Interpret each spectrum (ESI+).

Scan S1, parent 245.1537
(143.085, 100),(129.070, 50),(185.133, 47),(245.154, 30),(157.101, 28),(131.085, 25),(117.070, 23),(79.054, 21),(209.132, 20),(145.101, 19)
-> Composition C16H21O2+; not identified further. Retention time: 254 s.
Peaks: 79.054 C6H7+; 117.070 C9H9+; 129.070 C10H9+; 131.085 C10H11+; 143.085 C11H11+; 145.101 C11H13+; 157.101 C12H13+ loss of C4H8O2; 185.133 C14H17+ loss of C2H4O2; 209.132 C16H17+ loss of 2 H2O; 245.154 precursor

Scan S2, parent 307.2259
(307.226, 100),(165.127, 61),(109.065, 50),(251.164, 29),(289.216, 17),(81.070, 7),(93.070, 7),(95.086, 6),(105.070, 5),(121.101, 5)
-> Composition C19H31O3+; not identified further. Retention time: 261 s.
Peaks: 81.070 C6H9+; 93.070 C7H9+; 95.086 C7H11+; 105.070 C8H9+; 109.065 C7H9O+; 121.101 C9H13+; 165.127 C11H17O+; 251.164 C15H23O3+ loss of C4H8; 289.216 C19H29O2+ loss of H2O; 307.226 precursor

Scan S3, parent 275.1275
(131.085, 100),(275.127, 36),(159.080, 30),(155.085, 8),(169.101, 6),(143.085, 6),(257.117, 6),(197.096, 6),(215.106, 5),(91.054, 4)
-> Composition C16H19O4+; not identified further. Retention time: 260 s.
Peaks: 131.085 C10H11+; 143.085 C11H11+; 155.085 C12H11+; 159.080 C11H11O+; 169.101 C13H13+; 197.096 C14H13O+ loss of C2H6O3; 215.106 C14H15O2+ loss of C2H4O2; 257.117 C16H17O3+ loss of H2O; 275.127 precursor

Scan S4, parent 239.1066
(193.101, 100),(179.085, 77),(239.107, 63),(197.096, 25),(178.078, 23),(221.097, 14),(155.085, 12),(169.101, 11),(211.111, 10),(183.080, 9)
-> Composition C16H15O2+; not identified further. Retention time: 246 s.
Peaks: 155.085 C12H11+ loss of C4H4O2; 169.101 C13H13+ loss of C3H2O2; 178.078 C14H10+•; 179.085 C14H11+ loss of C2H4O2; 183.080 C13H11O+ loss of C3H4O; 193.101 C15H13+ loss of CH2O2; 197.096 C14H13O+ loss of C2H2O; 211.111 C15H15O+ loss of CO; 221.097 C16H13O+ loss of H2O; 239.107 precursor

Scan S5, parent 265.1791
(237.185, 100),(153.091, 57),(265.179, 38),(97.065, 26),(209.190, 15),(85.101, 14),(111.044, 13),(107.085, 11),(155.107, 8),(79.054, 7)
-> Composition C16H25O3+; not identified further. Retention time: 264 s.
Peaks: 79.054 C6H7+; 85.101 C6H13+; 97.065 C6H9O+; 107.085 C8H11+; 111.044 C6H7O2+; 153.091 C9H13O2+; 155.107 C9H15O2+; 209.190 C14H25O+ loss of C2O2; 237.185 C15H25O2+ loss of CO; 265.179 precursor

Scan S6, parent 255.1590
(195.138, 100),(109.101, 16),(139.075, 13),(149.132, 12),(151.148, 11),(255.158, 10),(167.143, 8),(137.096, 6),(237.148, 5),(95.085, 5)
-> Composition C14H23O4+; not identified further. Retention time: 249 s.
Peaks: 95.085 C7H11+; 109.101 C8H13+; 137.096 C9H13O+; 139.075 C8H11O2+; 149.132 C11H17+; 151.148 C11H19+; 167.143 C11H19O+ loss of C3H4O3; 195.138 C12H19O2+ loss of C2H4O2; 237.148 C14H21O3+ loss of H2O; 255.158 precursor

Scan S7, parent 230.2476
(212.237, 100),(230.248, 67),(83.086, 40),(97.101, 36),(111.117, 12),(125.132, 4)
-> Ion C14H32NO+, likely [M+H]+ of C14H31NO; structure open. Retention time: 266 s.
Peaks: 83.086 C6H11+; 97.101 C7H13+; 111.117 C8H15+; 212.237 C14H30N+ loss of H2O; 230.248 precursor

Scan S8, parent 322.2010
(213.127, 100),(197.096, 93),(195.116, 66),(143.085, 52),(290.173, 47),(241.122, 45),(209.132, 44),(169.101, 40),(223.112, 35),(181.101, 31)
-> Composition C18H28NO4+; not identified further. Retention time: 254 s.
Peaks: 143.085 C11H11+; 169.101 C13H13+; 195.116 C15H15+; 209.132 C16H17+; 213.127 C15H17O+; 223.112 C16H15O+ loss of C2H13NO3; 241.122 C16H17O2+ loss of C2H11NO2; 290.173 C17H24NO3+ loss of CH4O

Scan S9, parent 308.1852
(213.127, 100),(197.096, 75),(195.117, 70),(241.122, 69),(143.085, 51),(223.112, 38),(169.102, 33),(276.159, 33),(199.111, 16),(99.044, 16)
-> Composition C17H26NO4+; not identified further. Retention time: 256 s.
Peaks: 99.044 C5H7O2+; 143.085 C11H11+; 169.102 C13H13+; 195.117 C15H15+; 197.096 C14H13O+; 199.111 C14H15O+; 213.127 C15H17O+ loss of C2H9NO3; 223.112 C16H15O+ loss of CH11NO3; 241.122 C16H17O2+ loss of CH9NO2; 276.159 C16H22NO3+ loss of CH4O

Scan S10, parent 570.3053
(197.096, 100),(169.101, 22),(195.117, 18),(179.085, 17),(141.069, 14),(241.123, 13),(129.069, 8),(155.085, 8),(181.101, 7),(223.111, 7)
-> Composition C32H44NO8+; not identified further. Another ion of the same compound would help confirm this. Retention time: 254 s.
Peaks: 129.069 C10H9+; 141.069 C11H9+; 155.085 C12H11+; 169.101 C13H13+; 179.085 C14H11+; 181.101 C14H13+; 195.117 C15H15+; 197.096 C14H13O+; 223.111 C16H15O+; 241.123 C16H17O2+

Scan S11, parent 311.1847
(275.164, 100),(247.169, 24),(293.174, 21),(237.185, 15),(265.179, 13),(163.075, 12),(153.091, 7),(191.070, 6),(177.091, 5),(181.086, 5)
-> Composition C17H27O5+; not identified further. Retention time: 258 s.
Peaks: 153.091 C9H13O2+; 163.075 C10H11O2+; 177.091 C11H13O2+; 181.086 C10H13O3+; 237.185 C15H25O2+ loss of C2H2O3; 247.169 C16H23O2+ loss of CH2O2 + H2O; 265.179 C16H25O3+ loss of CH2O2; 275.164 C17H23O3+ loss of 2 H2O; 293.174 C17H25O4+ loss of H2O

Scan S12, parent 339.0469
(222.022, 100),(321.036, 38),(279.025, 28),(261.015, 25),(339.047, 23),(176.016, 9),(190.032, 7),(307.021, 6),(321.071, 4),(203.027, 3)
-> Ion C14H15N2O4S2+, likely [M+H]+ of C14H14N2O4S2; structure open. Class: Carboxylic acids and derivatives. Retention time: 259 s.
Ranked candidates for C14H14N2O4S2 [M+H]+: COC(=O)C(CS)NC(=O)c1csc(-c2ccccc2O)n1 (in silico): 0.13; none of these: 0.87
Peaks: 176.016 C9H6NOS+; 190.032 C10H8NOS+; 222.022 C10H8NO3S+; 261.015 C12H9N2OS2+ loss of C2H6O3; 279.025 C12H11N2O2S2+ loss of C2H4O2; 307.021 C13H11N2O3S2+ loss of CH4O; 321.036 C14H13N2O3S2+ loss of H2O; 339.047 precursor

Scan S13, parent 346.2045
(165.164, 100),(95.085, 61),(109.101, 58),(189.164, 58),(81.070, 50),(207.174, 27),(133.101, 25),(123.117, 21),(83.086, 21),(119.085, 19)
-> Composition C17H32NO4S+; not identified further. Retention time: 253 s.
Peaks: 81.070 C6H9+; 83.086 C6H11+; 95.085 C7H11+; 109.101 C8H13+; 119.085 C9H11+; 123.117 C9H15+; 133.101 C10H13+; 165.164 C12H21+; 189.164 C14H21+; 207.174 C14H23O+

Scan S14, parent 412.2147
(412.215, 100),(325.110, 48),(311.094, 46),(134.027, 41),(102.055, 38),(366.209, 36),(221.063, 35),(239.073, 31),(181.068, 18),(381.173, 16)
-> Ion C21H34NO5S+, likely [M+H]+ of C21H33NO5S; structure open. Retention time: 265 s.
Peaks: 102.055 C4H8NO2+; 134.027 C4H8NO2S+; 181.068 C10H13OS+; 221.063 C12H13O2S+; 239.073 C12H15O3S+; 311.094 C15H19O5S+; 325.110 C16H21O5S+ loss of C5H13N; 366.209 C20H32NO3S+ loss of CH2O2; 381.173 C20H29O5S+ loss of CH5N; 412.215 precursor

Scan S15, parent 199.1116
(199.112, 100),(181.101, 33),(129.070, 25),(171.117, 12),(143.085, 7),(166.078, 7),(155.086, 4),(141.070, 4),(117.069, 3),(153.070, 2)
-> Composition C14H15O+; not identified further. Retention time: 253 s.
Peaks: 117.069 C9H9+ loss of C5H6O; 129.070 C10H9+ loss of C4H6O; 141.070 C11H9+ loss of C3H6O; 143.085 C11H11+ loss of C3H4O; 153.070 C12H9+ loss of C2H6O; 155.086 C12H11+ loss of C2H4O; 166.078 C13H10+•; 171.117 C13H15+ loss of CO; 181.101 C14H13+ loss of H2O; 199.112 precursor

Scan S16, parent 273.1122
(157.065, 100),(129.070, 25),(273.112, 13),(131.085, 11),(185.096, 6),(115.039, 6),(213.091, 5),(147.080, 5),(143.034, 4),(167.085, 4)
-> Composition C16H17O4+; not identified further. Retention time: 256 s.
Peaks: 115.039 C5H7O3+; 129.070 C10H9+; 131.085 C10H11+; 143.034 C6H7O4+; 147.080 C10H11O+; 157.065 C11H9O+; 167.085 C13H11+; 185.096 C13H13O+ loss of C3H4O3; 213.091 C14H13O2+ loss of C2H4O2; 273.112 precursor

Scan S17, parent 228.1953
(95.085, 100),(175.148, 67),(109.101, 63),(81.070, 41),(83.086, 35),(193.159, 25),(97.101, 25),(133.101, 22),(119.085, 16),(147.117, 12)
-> Composition C13H26NO2+; not identified further. Retention time: 245 s.
Peaks: 81.070 C6H9+; 83.086 C6H11+; 95.085 C7H11+; 97.101 C7H13+; 109.101 C8H13+; 119.085 C9H11+; 133.101 C10H13+ loss of C3H13NO2; 147.117 C11H15+ loss of C2H11NO2; 175.148 C13H19+ loss of 2 H2O + NH3; 193.159 C13H21O+ loss of H2O + NH3

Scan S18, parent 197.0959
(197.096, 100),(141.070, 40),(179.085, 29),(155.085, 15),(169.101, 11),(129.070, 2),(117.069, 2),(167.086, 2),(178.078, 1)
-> Composition C14H13O+; not identified further. Retention time: 254 s.
Peaks: 117.069 C9H9+ loss of C5H4O; 129.070 C10H9+ loss of C4H4O; 141.070 C11H9+ loss of C3H4O; 155.085 C12H11+ loss of C2H2O; 169.101 C13H13+ loss of CO; 179.085 C14H11+ loss of H2O; 197.096 precursor

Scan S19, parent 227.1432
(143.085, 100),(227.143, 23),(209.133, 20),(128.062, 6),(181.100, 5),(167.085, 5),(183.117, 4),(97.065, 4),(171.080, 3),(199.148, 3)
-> Composition C16H19O+; not identified further. Retention time: 247 s.
Peaks: 143.085 C11H11+ loss of C5H8O; 167.085 C13H11+ loss of C3H8O; 181.100 C14H13+ loss of C2H6O; 209.133 C16H17+ loss of H2O; 227.143 precursor

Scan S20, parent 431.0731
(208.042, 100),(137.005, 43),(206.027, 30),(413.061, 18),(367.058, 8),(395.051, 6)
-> Ion C20H19N2O5S2+, likely [M+H]+ of C20H18N2O5S2; structure open. Retention time: 258 s.
Peaks: 137.005 C7H5OS+; 206.027 C10H8NO2S+; 208.042 C10H10NO2S+; 367.058 C19H15N2O2S2+ loss of CH2O2 + H2O; 395.051 C20H15N2O3S2+ loss of 2 H2O; 413.061 C20H17N2O4S2+ loss of H2O

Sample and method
Species: Pseudomonas
MS platform: Q Exactive
Preparation in this study: Crude Pseudomonas extract fractionated by SPE (20-100%) and numbered chromatographic fractions; LC-MS/MS on a Q Exactive.
This injection: fraction: 11
Study: Fractions Pseudomonas
